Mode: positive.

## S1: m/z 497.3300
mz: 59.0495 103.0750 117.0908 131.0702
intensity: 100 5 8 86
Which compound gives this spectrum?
The ion is C24H49O10+. Retention time: 4.6 min.
Annotated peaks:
m/z 59.0495 C3H7O+
m/z 103.0750 C5H11O2+
m/z 117.0908 C6H13O2+
m/z 131.0702 C6H11O3+

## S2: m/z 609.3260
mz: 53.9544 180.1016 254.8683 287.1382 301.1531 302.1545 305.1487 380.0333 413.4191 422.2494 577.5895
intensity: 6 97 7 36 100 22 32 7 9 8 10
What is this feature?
Likely formula C33H44N4O7 ([M+H]+, ion C33H45N4O7+). Retention time: 4.6 min.
Annotated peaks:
m/z 180.1016 C10H14NO2+
m/z 287.1382 C16H19N2O3+
m/z 301.1531 C17H21N2O3+
m/z 305.1487 C16H21N2O4+
Chance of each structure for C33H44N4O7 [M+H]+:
C=CC1=C(C)C(Cc2[nH]c(Cc3[nH]c(CC4NC(=O)C(C)C4CCO)c(C)c3CCC(=O)O)c(CCC(=O)O)c2C)NC1=O, p=0.12
not listed, p=0.88

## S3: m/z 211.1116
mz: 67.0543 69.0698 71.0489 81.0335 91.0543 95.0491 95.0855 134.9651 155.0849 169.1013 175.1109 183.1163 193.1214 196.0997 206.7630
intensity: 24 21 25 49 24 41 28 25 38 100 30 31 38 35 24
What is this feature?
The ion is C15H15O+. Retention time: 3.8 min.
Annotated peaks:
m/z 67.0543 C5H7+ (loss of C10H8O)
m/z 69.0698 C5H9+ (loss of C10H6O)
m/z 71.0489 C4H7O+ (loss of C11H8)
m/z 81.0335 C5H5O+ (loss of C10H10)
m/z 91.0543 C7H7+ (loss of C8H8O)
m/z 95.0491 C6H7O+ (loss of C9H8)
m/z 95.0855 C7H11+ (loss of C8H4O)
m/z 155.0849 C12H11+ (loss of C3H4O)
m/z 169.1013 C13H13+ (loss of C2H2O)
m/z 183.1163 C14H15+ (loss of CO)

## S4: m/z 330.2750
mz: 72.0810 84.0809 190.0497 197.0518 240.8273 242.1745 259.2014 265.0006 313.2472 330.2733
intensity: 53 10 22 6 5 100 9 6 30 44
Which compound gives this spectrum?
Likely formula C17H35N3O3 ([M+H]+, ion C17H36N3O3+). Retention time: 2.2 min.
Annotated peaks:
m/z 72.0810 C4H10N+
m/z 84.0809 C5H10N+
m/z 242.1745 C13H24NO3+ (loss of C4H12N2)
m/z 259.2014 C13H27N2O3+ (loss of C4H9N)
m/z 313.2472 C17H33N2O3+ (loss of NH3)
m/z 330.2733 C17H36N3O3+ (precursor)
Chance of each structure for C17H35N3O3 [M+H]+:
NCCCCNCCCNC(=O)CCCCCCCCC(=O)O (in silico), p=0.14
NCCCNCCCCNC(=O)CCCCCCCCC(=O)O (in silico), p=0.07
not listed, p=0.79

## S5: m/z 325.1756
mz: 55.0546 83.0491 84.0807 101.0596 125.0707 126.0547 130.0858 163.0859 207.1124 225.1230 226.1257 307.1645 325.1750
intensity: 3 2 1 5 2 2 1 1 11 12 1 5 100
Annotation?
Best ion formula, uncertain: C16H25N2O5+. Retention time: 2.4 min.
Annotated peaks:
m/z 55.0546 C4H7+
m/z 83.0491 C5H7O+
m/z 84.0807 C5H10N+
m/z 101.0596 C5H9O2+
m/z 125.0707 C6H9N2O+
m/z 126.0547 C6H8NO2+ (loss of C10H17NO3)
m/z 130.0858 C6H12NO2+ (loss of C10H13NO3)
m/z 163.0859 C9H11N2O+ (loss of C7H14O4)
m/z 207.1124 C11H15N2O2+ (loss of C5H10O3)
m/z 225.1230 C11H17N2O3+ (loss of C5H8O2)
m/z 307.1645 C16H23N2O4+ (loss of H2O)
m/z 325.1750 C16H25N2O5+ (precursor)

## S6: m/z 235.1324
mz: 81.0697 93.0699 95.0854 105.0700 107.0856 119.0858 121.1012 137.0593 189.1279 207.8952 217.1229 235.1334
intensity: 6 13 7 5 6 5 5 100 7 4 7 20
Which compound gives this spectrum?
The ion is C14H19O3+. Retention time: 4.1 min.
Annotated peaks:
m/z 81.0697 C6H9+ (loss of C8H10O3)
m/z 93.0699 C7H9+ (loss of C7H10O3)
m/z 95.0854 C7H11+ (loss of C7H8O3)
m/z 105.0700 C8H9+ (loss of C6H10O3)
m/z 107.0856 C8H11+ (loss of C6H8O3)
m/z 119.0858 C9H11+ (loss of C5H8O3)
m/z 121.1012 C9H13+ (loss of C5H6O3)
m/z 137.0593 C8H9O2+ (loss of C6H10O)
m/z 189.1279 C13H17O+ (loss of CH2O2)
m/z 217.1229 C14H17O2+ (loss of H2O)
m/z 235.1334 C14H19O3+ (precursor)

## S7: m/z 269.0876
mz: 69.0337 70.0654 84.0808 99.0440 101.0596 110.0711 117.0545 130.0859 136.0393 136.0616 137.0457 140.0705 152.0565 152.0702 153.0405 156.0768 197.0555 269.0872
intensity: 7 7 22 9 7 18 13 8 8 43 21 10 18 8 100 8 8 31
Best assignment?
Likely formula C10H12N4O5 ([M+H]+, ion C10H13N4O5+). Retention time: 0.4 min.
Annotated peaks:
m/z 69.0337 C4H5O+
m/z 70.0654 C4H8N+ (loss of C6H5N3O5)
m/z 84.0808 C5H10N+ (loss of C5H3N3O5)
m/z 99.0440 C5H7O2+ (loss of C5H6N4O3)
m/z 101.0596 C5H9O2+ (loss of C5H4N4O3)
m/z 110.0711 C5H8N3+ (loss of C5H5NO5)
m/z 117.0545 C5H9O3+ (loss of C5H4N4O2)
m/z 136.0393 C7H6NO2+ (loss of C3H7N3O3)
m/z 137.0457 C5H5N4O+ (loss of C5H8O4)
m/z 140.0705 C7H10NO2+ (loss of C3H3N3O3)
m/z 152.0702 C8H10NO2+ (loss of C2H3N3O3)
m/z 153.0405 C5H5N4O2+ (loss of C5H8O3)
m/z 156.0768 C6H10N3O2+ (loss of C4H3NO3)
m/z 197.0555 C8H9N2O4+ (loss of C2H4N2O)
m/z 269.0872 C10H13N4O5+ (precursor)

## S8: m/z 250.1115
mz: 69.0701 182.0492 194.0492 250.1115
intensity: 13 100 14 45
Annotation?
The ion is C11H16N5S+. Retention time: 4.2 min.
Annotated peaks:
m/z 69.0701 C5H9+ (loss of C6H7N5S)
m/z 182.0492 C6H8N5S+ (loss of C5H8)
m/z 194.0492 C7H8N5S+ (loss of C4H8)
m/z 250.1115 C11H16N5S+ (precursor)

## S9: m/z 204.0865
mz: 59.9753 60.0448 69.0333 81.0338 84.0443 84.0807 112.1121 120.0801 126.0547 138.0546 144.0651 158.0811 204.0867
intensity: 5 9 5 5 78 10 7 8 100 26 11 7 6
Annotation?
[M+H-H2O]+, C8H15NO6, CC(O)=NC1C(O)OC(CO)C(O)C1O, N-acetylglucosamine [level 2]. Retention time: 0.8 min.
Annotated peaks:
m/z 60.0448 C2H6NO+ (loss of C6H8O4)
m/z 69.0333 C4H5O+ (loss of C4H9NO4)
m/z 81.0338 C5H5O+ (loss of C3H9NO4)
m/z 84.0443 C4H6NO+ (loss of C4H8O4)
m/z 126.0547 C6H8NO2+ (loss of C2H6O3)
m/z 138.0546 C7H8NO2+ (loss of CH6O3)
m/z 144.0651 C6H10NO3+ (loss of C2H4O2)
m/z 204.0867 C8H14NO5+ (precursor)

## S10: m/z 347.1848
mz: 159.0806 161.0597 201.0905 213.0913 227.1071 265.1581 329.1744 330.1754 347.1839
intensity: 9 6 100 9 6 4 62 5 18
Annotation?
The ion is C20H27O5+. Likely class: Prenol lipids. Retention time: 4.0 min.
Annotated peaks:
m/z 159.0806 C11H11O+ (loss of C9H16O4)
m/z 161.0597 C10H9O2+ (loss of C10H18O3)
m/z 201.0905 C13H13O2+ (loss of C7H14O3)
m/z 213.0913 C14H13O2+ (loss of C6H14O3)
m/z 227.1071 C15H15O2+ (loss of C5H12O3)
m/z 265.1581 C19H21O+ (loss of CH6O4)
m/z 329.1744 C20H25O4+ (loss of H2O)
m/z 347.1839 C20H27O5+ (precursor)

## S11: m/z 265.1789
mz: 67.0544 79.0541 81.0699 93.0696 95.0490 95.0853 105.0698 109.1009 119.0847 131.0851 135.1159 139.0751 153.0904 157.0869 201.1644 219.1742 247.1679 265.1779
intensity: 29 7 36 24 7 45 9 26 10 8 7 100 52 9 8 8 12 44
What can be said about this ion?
The ion is C16H25O3+. Retention time: 4.6 min.
Annotated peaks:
m/z 67.0544 C5H7+ (loss of C11H18O3)
m/z 79.0541 C6H7+ (loss of C10H18O3)
m/z 81.0699 C6H9+ (loss of C10H16O3)
m/z 93.0696 C7H9+ (loss of C9H16O3)
m/z 95.0490 C6H7O+ (loss of C10H18O2)
m/z 95.0853 C7H11+ (loss of C9H14O3)
m/z 105.0698 C8H9+ (loss of C8H16O3)
m/z 109.1009 C8H13+ (loss of C8H12O3)
m/z 119.0847 C9H11+ (loss of C7H14O3)
m/z 131.0851 C10H11+ (loss of C6H14O3)
m/z 135.1159 C10H15+ (loss of C6H10O3)
m/z 139.0751 C8H11O2+ (loss of C8H14O)
m/z 153.0904 C9H13O2+ (loss of C7H12O)
m/z 201.1644 C15H21+ (loss of CH2O2 + H2O)
m/z 219.1742 C15H23O+ (loss of CH2O2)
m/z 247.1679 C16H23O2+ (loss of H2O)
m/z 265.1779 C16H25O3+ (precursor)

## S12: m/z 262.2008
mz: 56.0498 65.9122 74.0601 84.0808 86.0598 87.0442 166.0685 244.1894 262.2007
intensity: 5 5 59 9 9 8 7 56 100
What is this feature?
Likely formula C13H27NO4 ([M+H]+, ion C13H28NO4+). Retention time: 2.4 min.
Annotated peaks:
m/z 56.0498 C3H6N+
m/z 74.0601 C3H8NO+ (loss of C10H20O3)
m/z 84.0808 C5H10N+ (loss of C8H18O4)
m/z 86.0598 C4H8NO+ (loss of C9H20O3)
m/z 87.0442 C4H7O2+ (loss of C9H21NO2)
m/z 244.1894 C13H26NO3+ (loss of H2O)
m/z 262.2007 C13H28NO4+ (precursor)

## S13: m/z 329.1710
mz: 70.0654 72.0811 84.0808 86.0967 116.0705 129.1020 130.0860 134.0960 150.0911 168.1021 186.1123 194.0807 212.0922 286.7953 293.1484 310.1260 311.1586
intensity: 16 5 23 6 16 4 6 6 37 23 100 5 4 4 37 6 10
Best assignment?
Likely formula C15H24N2O6 ([M+H]+, ion C15H25N2O6+). Retention time: 0.6 min.
Annotated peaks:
m/z 70.0654 C4H8N+
m/z 72.0811 C4H10N+
m/z 84.0808 C5H10N+
m/z 86.0967 C5H12N+
m/z 116.0705 C5H10NO2+
m/z 129.1020 C6H13N2O+
m/z 130.0860 C6H12NO2+ (loss of C9H13NO4)
m/z 134.0960 C9H12N+ (loss of C6H13NO6)
m/z 150.0911 C9H12NO+ (loss of C6H13NO5)
m/z 168.1021 C9H14NO2+ (loss of C6H11NO4)
m/z 186.1123 C9H16NO3+ (loss of C6H9NO3)
m/z 194.0807 C10H12NO3+ (loss of C5H13NO3)
m/z 212.0922 C10H14NO4+ (loss of C5H11NO2)
m/z 293.1484 C15H21N2O4+ (loss of 2 H2O)
m/z 311.1586 C15H23N2O5+ (loss of H2O)

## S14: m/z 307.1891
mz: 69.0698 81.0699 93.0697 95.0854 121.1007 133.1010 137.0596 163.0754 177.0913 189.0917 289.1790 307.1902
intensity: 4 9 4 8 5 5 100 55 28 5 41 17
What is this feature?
The ion is C18H27O4+. Retention time: 3.9 min.
Annotated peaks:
m/z 69.0698 C5H9+
m/z 81.0699 C6H9+
m/z 93.0697 C7H9+
m/z 95.0854 C7H11+
m/z 121.1007 C9H13+ (loss of C9H14O4)
m/z 133.1010 C10H13+ (loss of C8H14O4)
m/z 137.0596 C8H9O2+ (loss of C10H18O2)
m/z 163.0754 C10H11O2+ (loss of C8H16O2)
m/z 177.0913 C11H13O2+ (loss of C7H14O2)
m/z 289.1790 C18H25O3+ (loss of H2O)
m/z 307.1902 C18H27O4+ (precursor)

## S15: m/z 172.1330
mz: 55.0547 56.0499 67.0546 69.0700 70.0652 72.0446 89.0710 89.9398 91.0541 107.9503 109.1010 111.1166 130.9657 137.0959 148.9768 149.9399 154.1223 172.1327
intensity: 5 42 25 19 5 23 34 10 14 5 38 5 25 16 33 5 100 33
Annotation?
Likely formula C9H17NO2 ([M+H]+, ion C9H18NO2+). Retention time: 2.6 min.
Annotated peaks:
m/z 55.0547 C4H7+ (loss of C5H11NO2)
m/z 56.0499 C3H6N+ (loss of C6H12O2)
m/z 67.0546 C5H7+ (loss of C4H11NO2)
m/z 69.0700 C5H9+ (loss of C4H9NO2)
m/z 70.0652 C4H8N+ (loss of C5H10O2)
m/z 72.0446 C3H6NO+ (loss of C6H12O)
m/z 91.0541 C7H7+ (loss of C2H11NO2)
m/z 109.1010 C8H13+ (loss of CH5NO2)
m/z 111.1166 C8H15+ (loss of CH3NO2)
m/z 137.0959 C9H13O+ (loss of H2O + NH3)
m/z 154.1223 C9H16NO+ (loss of H2O)
m/z 172.1327 C9H18NO2+ (precursor)
Chance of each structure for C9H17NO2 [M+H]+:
gabapentin, NCC1(CC(=O)O)CCCCC1, p=0.35
not listed, p=0.65

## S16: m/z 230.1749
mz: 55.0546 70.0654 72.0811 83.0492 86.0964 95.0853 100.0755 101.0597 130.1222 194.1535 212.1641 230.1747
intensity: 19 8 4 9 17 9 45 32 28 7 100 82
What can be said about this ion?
The ion is C12H24NO3+. Retention time: 2.6 min.
Annotated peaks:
m/z 55.0546 C4H7+ (loss of C8H17NO3)
m/z 70.0654 C4H8N+ (loss of C8H16O3)
m/z 72.0811 C4H10N+ (loss of C8H14O3)
m/z 83.0492 C5H7O+ (loss of C7H17NO2)
m/z 86.0964 C5H12N+ (loss of C7H12O3)
m/z 95.0853 C7H11+ (loss of C5H13NO3)
m/z 100.0755 C5H10NO+ (loss of C7H14O2)
m/z 101.0597 C5H9O2+ (loss of C7H15NO)
m/z 130.1222 C7H16NO+ (loss of C5H8O2)
m/z 194.1535 C12H20NO+ (loss of 2 H2O)
m/z 212.1641 C12H22NO2+ (loss of H2O)
m/z 230.1747 C12H24NO3+ (precursor)

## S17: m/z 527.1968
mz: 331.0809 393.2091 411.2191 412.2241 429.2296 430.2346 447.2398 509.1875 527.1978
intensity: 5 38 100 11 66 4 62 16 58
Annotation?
Formula only (level 4): ion C24H28FN8O3S+; adduct uncertain. Retention time: 4.3 min.
Annotated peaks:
m/z 447.2398 C24H28FN8+ (loss of SO3)
m/z 509.1875 C24H26FN8O2S+ (loss of H2O)
m/z 527.1978 C24H28FN8O3S+ (precursor)

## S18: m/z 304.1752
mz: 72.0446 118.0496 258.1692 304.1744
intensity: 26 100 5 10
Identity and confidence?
Best ion formula, uncertain: C14H26NO6+. Retention time: 2.3 min.
Annotated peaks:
m/z 72.0446 C3H6NO+
m/z 118.0496 C4H8NO3+ (loss of C10H18O3)
m/z 258.1692 C13H24NO4+ (loss of CH2O2)
m/z 304.1744 C14H26NO6+ (precursor)
Chance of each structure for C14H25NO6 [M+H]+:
CC(C)(C)OC(=O)CN(CC(=O)O)CC(=O)OC(C)(C)C, p=0.23
not listed, p=0.77

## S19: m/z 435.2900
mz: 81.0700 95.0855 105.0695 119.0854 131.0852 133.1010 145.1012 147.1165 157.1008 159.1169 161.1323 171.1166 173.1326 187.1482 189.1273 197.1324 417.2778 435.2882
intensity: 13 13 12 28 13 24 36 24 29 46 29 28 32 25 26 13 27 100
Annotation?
The ion is C29H39O3+. Retention time: 4.2 min.
Annotated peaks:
m/z 81.0700 C6H9+
m/z 95.0855 C7H11+
m/z 105.0695 C8H9+
m/z 119.0854 C9H11+
m/z 131.0852 C10H11+
m/z 133.1010 C10H13+
m/z 145.1012 C11H13+
m/z 147.1165 C11H15+
m/z 157.1008 C12H13+
m/z 159.1169 C12H15+
m/z 161.1323 C12H17+
m/z 171.1166 C13H15+
m/z 173.1326 C13H17+
m/z 187.1482 C14H19+
m/z 189.1273 C13H17O+
m/z 197.1324 C15H17+
m/z 417.2778 C29H37O2+ (loss of H2O)
m/z 435.2882 C29H39O3+ (precursor)

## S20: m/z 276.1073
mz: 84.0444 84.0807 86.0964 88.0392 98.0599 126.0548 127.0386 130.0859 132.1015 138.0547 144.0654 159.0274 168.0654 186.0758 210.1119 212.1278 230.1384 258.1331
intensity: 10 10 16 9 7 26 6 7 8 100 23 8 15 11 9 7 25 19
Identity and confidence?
The ion is C11H18NO7+. Retention time: 0.5 min.
Annotated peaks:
m/z 84.0444 C4H6NO+ (loss of C7H12O6)
m/z 84.0807 C5H10N+ (loss of C6H8O7)
m/z 86.0964 C5H12N+ (loss of C6H6O7)
m/z 88.0392 C3H6NO2+ (loss of C8H12O5)
m/z 98.0599 C5H8NO+ (loss of C6H10O6)
m/z 126.0548 C6H8NO2+ (loss of C5H10O5)
m/z 127.0386 C6H7O3+ (loss of C5H11NO4)
m/z 130.0859 C6H12NO2+ (loss of C5H6O5)
m/z 132.1015 C6H14NO2+ (loss of C5H4O5)
m/z 138.0547 C7H8NO2+ (loss of C4H10O5)
m/z 144.0654 C6H10NO3+ (loss of C5H8O4)
m/z 168.0654 C8H10NO3+ (loss of C3H8O4)
m/z 186.0758 C8H12NO4+ (loss of C3H6O3)
Chance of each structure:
CC(O)=NC1C2OCC(O2)C(O)C1OC(C)C(=O)O as [M+H]+, p=0.18
N-Acetylmuramic Acid, CC(=O)NC1C(O)OC(CO)C(O)C1OC(C)C(=O)O as [M+H-H2O]+, p=0.16
not listed, p=0.66

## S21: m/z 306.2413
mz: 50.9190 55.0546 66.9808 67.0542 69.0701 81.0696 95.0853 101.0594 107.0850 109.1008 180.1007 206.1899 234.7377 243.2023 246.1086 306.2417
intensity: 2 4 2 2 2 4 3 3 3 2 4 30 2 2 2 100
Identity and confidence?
The ion is C19H32NO2+. Retention time: 4.6 min.
Annotated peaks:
m/z 55.0546 C4H7+
m/z 67.0542 C5H7+
m/z 69.0701 C5H9+
m/z 81.0696 C6H9+
m/z 95.0853 C7H11+
m/z 101.0594 C5H9O2+
m/z 107.0850 C8H11+ (loss of C11H21NO2)
m/z 109.1008 C8H13+ (loss of C11H19NO2)
m/z 180.1007 C10H14NO2+ (loss of C9H18)
m/z 206.1899 C14H24N+ (loss of C5H8O2)
m/z 306.2417 C19H32NO2+ (precursor)

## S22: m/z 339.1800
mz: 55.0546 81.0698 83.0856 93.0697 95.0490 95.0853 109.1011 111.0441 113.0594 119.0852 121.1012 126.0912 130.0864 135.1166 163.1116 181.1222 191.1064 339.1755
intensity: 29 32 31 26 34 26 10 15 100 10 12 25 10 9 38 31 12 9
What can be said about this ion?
The ion is C18H27O6+. Retention time: 3.9 min.
Annotated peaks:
m/z 55.0546 C4H7+
m/z 81.0698 C6H9+
m/z 83.0856 C6H11+
m/z 93.0697 C7H9+
m/z 95.0490 C6H7O+
m/z 95.0853 C7H11+
m/z 109.1011 C8H13+
m/z 111.0441 C6H7O2+
m/z 113.0594 C6H9O2+
m/z 119.0852 C9H11+
m/z 121.1012 C9H13+
m/z 135.1166 C10H15+
m/z 163.1116 C11H15O+ (loss of C7H12O5)
m/z 181.1222 C11H17O2+ (loss of C7H10O4)
m/z 191.1064 C12H15O2+ (loss of C6H12O4)
m/z 339.1755 C18H27O6+ (precursor)
Chance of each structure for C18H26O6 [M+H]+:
pinolidoxin, CC=CC=CC(=O)OC1CCC=CC(O)C(O)C(CCC)OC1=O, p=0.10
not listed, p=0.90

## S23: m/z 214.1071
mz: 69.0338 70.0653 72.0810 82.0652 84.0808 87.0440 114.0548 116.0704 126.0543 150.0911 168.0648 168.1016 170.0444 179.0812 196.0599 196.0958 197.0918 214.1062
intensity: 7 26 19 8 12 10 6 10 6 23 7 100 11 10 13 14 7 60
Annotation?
The ion is C10H16NO4+. Likely class: Carboxylic acids and derivatives. Retention time: 0.3 min.
Annotated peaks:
m/z 69.0338 C4H5O+ (loss of C6H11NO3)
m/z 70.0653 C4H8N+ (loss of C6H8O4)
m/z 72.0810 C4H10N+ (loss of C6H6O4)
m/z 82.0652 C5H8N+ (loss of C5H8O4)
m/z 84.0808 C5H10N+ (loss of C5H6O4)
m/z 87.0440 C4H7O2+ (loss of C6H9NO2)
m/z 114.0548 C5H8NO2+ (loss of C5H8O2)
m/z 116.0704 C5H10NO2+ (loss of C5H6O2)
m/z 126.0543 C6H8NO2+ (loss of C4H8O2)
m/z 150.0911 C9H12NO+ (loss of CH2O2 + H2O)
m/z 168.0648 C8H10NO3+ (loss of C2H6O)
m/z 168.1016 C9H14NO2+ (loss of CH2O2)
m/z 170.0444 C7H8NO4+ (loss of C3H8)
m/z 196.0958 C10H14NO3+ (loss of H2O)
m/z 214.1062 C10H16NO4+ (precursor)

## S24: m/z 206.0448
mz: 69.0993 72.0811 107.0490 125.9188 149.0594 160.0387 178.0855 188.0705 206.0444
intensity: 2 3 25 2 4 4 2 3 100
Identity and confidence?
Likely formula C10H7NO4 ([M+H]+, ion C10H8NO4+). Retention time: 0.6 min.
Annotated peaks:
m/z 107.0490 C7H7O+ (loss of C3HNO3)
m/z 160.0387 C9H6NO2+ (loss of CH2O2)
m/z 206.0444 C10H8NO4+ (precursor)
Chance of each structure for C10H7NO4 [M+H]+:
xanthurenic acid, O=C(O)c1cc(O)c2cccc(O)c2n1, p=0.06
6-hydroxykynurenic acid, O=C(O)c1cc(=O)c2cc(O)ccc2[nH]1, p=0.04
not listed, p=0.90

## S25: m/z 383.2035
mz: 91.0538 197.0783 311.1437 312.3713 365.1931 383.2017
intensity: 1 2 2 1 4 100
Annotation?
The ion is C18H32NaO7+. Retention time: 3.4 min.
Annotated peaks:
m/z 91.0538 C7H7+
m/z 197.0783 C8H14NaO4+ (loss of C10H18O3)
m/z 365.1931 C18H30NaO6+ (loss of H2O)
m/z 383.2017 C18H32NaO7+ (precursor)

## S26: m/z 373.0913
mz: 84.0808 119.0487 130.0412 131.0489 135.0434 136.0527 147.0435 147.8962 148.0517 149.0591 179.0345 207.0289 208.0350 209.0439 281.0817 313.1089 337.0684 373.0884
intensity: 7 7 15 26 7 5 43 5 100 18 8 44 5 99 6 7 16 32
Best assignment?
Likely formula C19H16O8 ([M+H]+, ion C19H17O8+). Retention time: 3.6 min.
Annotated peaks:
m/z 119.0487 C8H7O+
m/z 130.0412 C9H6O+•
m/z 131.0489 C9H7O+
m/z 135.0434 C8H7O2+
m/z 147.0435 C9H7O2+
m/z 148.0517 C9H8O2+•
m/z 149.0591 C9H9O2+
m/z 179.0345 C9H7O4+ (loss of C10H10O4)
m/z 207.0289 C10H7O5+ (loss of C9H10O3)
m/z 209.0439 C10H9O5+ (loss of C9H8O3)
m/z 281.0817 C17H13O4+ (loss of C2H4O4)
m/z 337.0684 C19H13O6+ (loss of 2 H2O)
m/z 373.0884 C19H17O8+ (precursor)
Chance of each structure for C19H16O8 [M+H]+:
COc1c2c(cc3ccc(=O)oc13)OC(c1ccc(O)c(O)c1)C(CO)O2, p=0.12
COc1cc2ccc(=O)oc2c2c1OC(c1ccc(O)c(O)c1)C(CO)O2 (in silico), p=0.06
COc1cc2ccc(=O)oc2c2c1OC(CO)C(c1ccc(O)c(O)c1)O2 (in silico), p=0.04
not listed, p=0.78

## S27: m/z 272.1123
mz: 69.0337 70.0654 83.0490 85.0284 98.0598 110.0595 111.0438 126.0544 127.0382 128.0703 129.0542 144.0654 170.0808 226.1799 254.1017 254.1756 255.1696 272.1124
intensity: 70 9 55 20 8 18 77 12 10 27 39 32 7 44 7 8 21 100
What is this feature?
The ion is C12H18NO6+. Retention time: 2.5 min.
Annotated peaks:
m/z 69.0337 C4H5O+
m/z 70.0654 C4H8N+
m/z 83.0490 C5H7O+ (loss of C7H11NO5)
m/z 85.0284 C4H5O2+ (loss of C8H13NO4)
m/z 98.0598 C5H8NO+ (loss of C7H10O5)
m/z 110.0595 C6H8NO+ (loss of C6H10O5)
m/z 111.0438 C6H7O2+ (loss of C6H11NO4)
m/z 126.0544 C6H8NO2+ (loss of C6H10O4)
m/z 127.0382 C6H7O3+ (loss of C6H11NO3)
m/z 128.0703 C6H10NO2+ (loss of C6H8O4)
m/z 129.0542 C6H9O3+ (loss of C6H9NO3)
m/z 144.0654 C6H10NO3+ (loss of C6H8O3)
m/z 170.0808 C8H12NO3+ (loss of C4H6O3)
m/z 254.1017 C12H16NO5+ (loss of H2O)
m/z 272.1124 C12H18NO6+ (precursor)

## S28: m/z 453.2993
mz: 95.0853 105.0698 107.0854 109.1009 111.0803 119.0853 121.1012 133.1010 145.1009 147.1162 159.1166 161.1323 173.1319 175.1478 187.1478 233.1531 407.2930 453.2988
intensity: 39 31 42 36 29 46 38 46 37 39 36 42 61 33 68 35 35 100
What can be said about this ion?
The ion is C29H41O4+. Retention time: 5.0 min.
Annotated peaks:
m/z 95.0853 C7H11+
m/z 105.0698 C8H9+
m/z 107.0854 C8H11+
m/z 109.1009 C8H13+
m/z 111.0803 C7H11O+
m/z 119.0853 C9H11+
m/z 121.1012 C9H13+
m/z 133.1010 C10H13+
m/z 145.1009 C11H13+
m/z 147.1162 C11H15+
m/z 159.1166 C12H15+
m/z 161.1323 C12H17+
m/z 173.1319 C13H17+
m/z 175.1478 C13H19+
m/z 187.1478 C14H19+
m/z 233.1531 C15H21O2+
m/z 407.2930 C28H39O2+ (loss of CH2O2)
m/z 453.2988 C29H41O4+ (precursor)

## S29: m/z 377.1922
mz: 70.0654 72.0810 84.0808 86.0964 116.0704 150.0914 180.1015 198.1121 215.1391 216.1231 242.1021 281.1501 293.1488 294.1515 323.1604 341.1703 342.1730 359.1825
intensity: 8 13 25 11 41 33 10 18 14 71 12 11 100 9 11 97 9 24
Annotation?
Likely formula C16H28N2O8 ([M+H]+, ion C16H29N2O8+). Retention time: 0.5 min.
Annotated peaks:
m/z 70.0654 C4H8N+
m/z 72.0810 C4H10N+
m/z 84.0808 C5H10N+
m/z 86.0964 C5H12N+
m/z 116.0704 C5H10NO2+
m/z 150.0914 C9H12NO+
m/z 180.1015 C10H14NO2+ (loss of C6H15NO6)
m/z 198.1121 C10H16NO3+ (loss of C6H13NO5)
m/z 215.1391 C10H19N2O3+ (loss of C6H10O5)
m/z 216.1231 C10H18NO4+ (loss of C6H11NO4)
m/z 242.1021 C11H16NO5+ (loss of C5H13NO3)
m/z 281.1501 C14H21N2O4+ (loss of C2H8O4)
m/z 293.1488 C15H21N2O4+ (loss of CH8O4)
m/z 323.1604 C16H23N2O5+ (loss of 3 H2O)
m/z 341.1703 C16H25N2O6+ (loss of 2 H2O)
Chance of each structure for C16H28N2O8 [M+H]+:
CC(C)C(NCC(=O)C(O)C(O)C(O)CO)C(=O)N1CCCC1C(=O)O (in silico), p=0.09
CC(C)C(NCC1(O)OC(CO)C(O)C1O)C(=O)N1CCCC1C(=O)O (in silico), p=0.05
not listed, p=0.86

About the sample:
Source: Mus musculus
Mass spectrometer: Q Exactive
Study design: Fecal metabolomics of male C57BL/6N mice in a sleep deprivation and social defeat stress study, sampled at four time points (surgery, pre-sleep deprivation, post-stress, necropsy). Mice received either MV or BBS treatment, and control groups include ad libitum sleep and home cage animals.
Run details: latitude and longitude as deposited: 42.06 N, 87.67 W; material: stool; method: C18 reverse phase, positive mode, Q Exactive; treatment: BBS (control); extract: methanol-water (1:1); time: surgery; strain: C57BL/6N; sleep: ad libitum
Project: ONR Primary - Stool
